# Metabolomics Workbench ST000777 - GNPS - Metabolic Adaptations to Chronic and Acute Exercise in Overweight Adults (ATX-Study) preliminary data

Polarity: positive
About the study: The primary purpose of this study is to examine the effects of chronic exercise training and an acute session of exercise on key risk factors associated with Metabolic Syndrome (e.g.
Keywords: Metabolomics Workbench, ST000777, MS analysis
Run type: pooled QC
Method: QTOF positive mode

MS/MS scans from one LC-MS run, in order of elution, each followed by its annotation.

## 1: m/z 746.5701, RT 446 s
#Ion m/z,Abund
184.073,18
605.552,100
The ion is C41H81NO8P+. Class: Glycerophospholipids.
Peak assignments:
- 184.073 C5H15NO4P+
- 605.552 C39H73O4+

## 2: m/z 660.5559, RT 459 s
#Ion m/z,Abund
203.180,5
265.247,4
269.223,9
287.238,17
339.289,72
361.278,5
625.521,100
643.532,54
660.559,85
Head-group and chain ions give diacylglycerol: DG 18:1_20:4, C41H70O5, [M+NH4]+.
Peak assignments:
- 203.180 C15H23+
- 287.238 C20H31O+
- 339.289 C21H39O3+
- 625.521 C41H69O4+ (loss of H2O + NH3)
- 643.532 C41H71O5+ (loss of NH3)
- 660.559 precursor

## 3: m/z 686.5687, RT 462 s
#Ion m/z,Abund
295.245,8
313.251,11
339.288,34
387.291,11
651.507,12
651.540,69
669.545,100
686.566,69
Level 3: DG 18:1_22:5 | C43H72O5 | [M+NH4]+.
Peak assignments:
- 339.288 C21H39O3+
- 387.291 C25H39O3+
- 651.540 C43H71O4+ (loss of H2O + NH3)
- 669.545 C43H73O5+ (loss of NH3)
- 686.566 precursor

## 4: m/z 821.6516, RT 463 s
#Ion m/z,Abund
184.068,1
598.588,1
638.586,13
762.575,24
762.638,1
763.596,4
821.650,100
Ion C46H91N2NaO6P+, likely [M+Na]+ of C46H91N2O6P; structure open. Class: Sphingolipids.
Peak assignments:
- 598.588 C39H77NNaO+
- 762.575 C43H82NNaO6P+ (loss of C3H9N)
- 763.596 C44H85NaO6P+ (loss of C2H6N2)
- 821.650 precursor

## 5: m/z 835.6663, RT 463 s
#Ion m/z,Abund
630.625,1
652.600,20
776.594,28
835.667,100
Lipid SM 42:2;O2 (C47H93N2O6P, [M+Na]+); chains and positions are not fixed.
Peak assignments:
- 652.600 C42H79NNaO2+
- 776.594 C44H84NNaO6P+ (loss of C3H9N)
- 835.667 precursor

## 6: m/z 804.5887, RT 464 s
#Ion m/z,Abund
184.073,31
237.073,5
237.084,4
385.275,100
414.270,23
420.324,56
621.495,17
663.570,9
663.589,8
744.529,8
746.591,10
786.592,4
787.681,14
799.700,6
The ion is C47H83NO7P+. Class: Glycerophospholipids.
Peak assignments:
- 184.073 C5H15NO4P+
- 420.324 C22H47NO4P+

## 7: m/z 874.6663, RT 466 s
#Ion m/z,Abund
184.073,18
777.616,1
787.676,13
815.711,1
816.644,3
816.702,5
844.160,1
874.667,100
Lipid: PC O-44:7 (C52H92NO7P, [M+H]+).
Peak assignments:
- 184.073 C5H15NO4P+
- 777.616 C47H86O6P+ (loss of C5H7NO)
- 787.676 C50H92O4P+ (loss of C2HNO3)
- 816.644 C50H89O6P+•
- 874.667 precursor

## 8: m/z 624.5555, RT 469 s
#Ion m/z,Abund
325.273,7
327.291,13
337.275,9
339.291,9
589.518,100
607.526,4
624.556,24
Best ion formula, uncertain: C38H74NO5+.
Peak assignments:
- 327.291 C20H39O3+
- 337.275 C21H37O3+
- 339.291 C21H39O3+
- 589.518 C38H69O4+ (loss of H2O + NH3)
- 624.556 precursor

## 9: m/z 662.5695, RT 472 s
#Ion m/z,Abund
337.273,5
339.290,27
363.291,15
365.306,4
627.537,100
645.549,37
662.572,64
Fragments are those of a diacylglycerol. Mass fits DG 18:1_20:3, C41H72O5, as [M+NH4]+.
Peak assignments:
- 337.273 C21H37O3+
- 339.290 C21H39O3+
- 363.291 C23H39O3+
- 365.306 C23H41O3+
- 627.537 C41H71O4+ (loss of H2O + NH3)
- 645.549 C41H73O5+ (loss of NH3)
- 662.572 precursor

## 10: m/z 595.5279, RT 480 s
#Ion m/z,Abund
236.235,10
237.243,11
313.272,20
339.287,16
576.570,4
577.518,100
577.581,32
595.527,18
Ion C37H71O5+, likely [M+H]+ of C37H70O5; structure open. Class: Glycerolipids.
Peak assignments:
- 577.518 C37H69O4+ (loss of H2O)
- 595.527 precursor

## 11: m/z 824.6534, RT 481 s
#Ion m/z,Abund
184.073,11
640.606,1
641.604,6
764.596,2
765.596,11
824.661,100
Lipid: PC O-40:4 (C48H90NO7P, [M+H]+).
Peak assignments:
- 184.073 C5H15NO4P+
- 640.606 C43H78NO2+
- 764.596 C45H83NO6P+ (loss of C3H8O)
- 824.661 precursor

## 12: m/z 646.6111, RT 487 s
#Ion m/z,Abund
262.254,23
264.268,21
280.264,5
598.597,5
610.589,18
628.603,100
Ion C42H80NO3+, likely [M+H]+ of C42H79NO3; structure open. Class: Sphingolipids.
Peak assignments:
- 262.254 C18H32N+
- 264.268 C18H34N+
- 280.264 C18H34NO+
- 598.597 C41H76NO+ (loss of CH4O2)
- 628.603 C42H78NO2+ (loss of H2O)
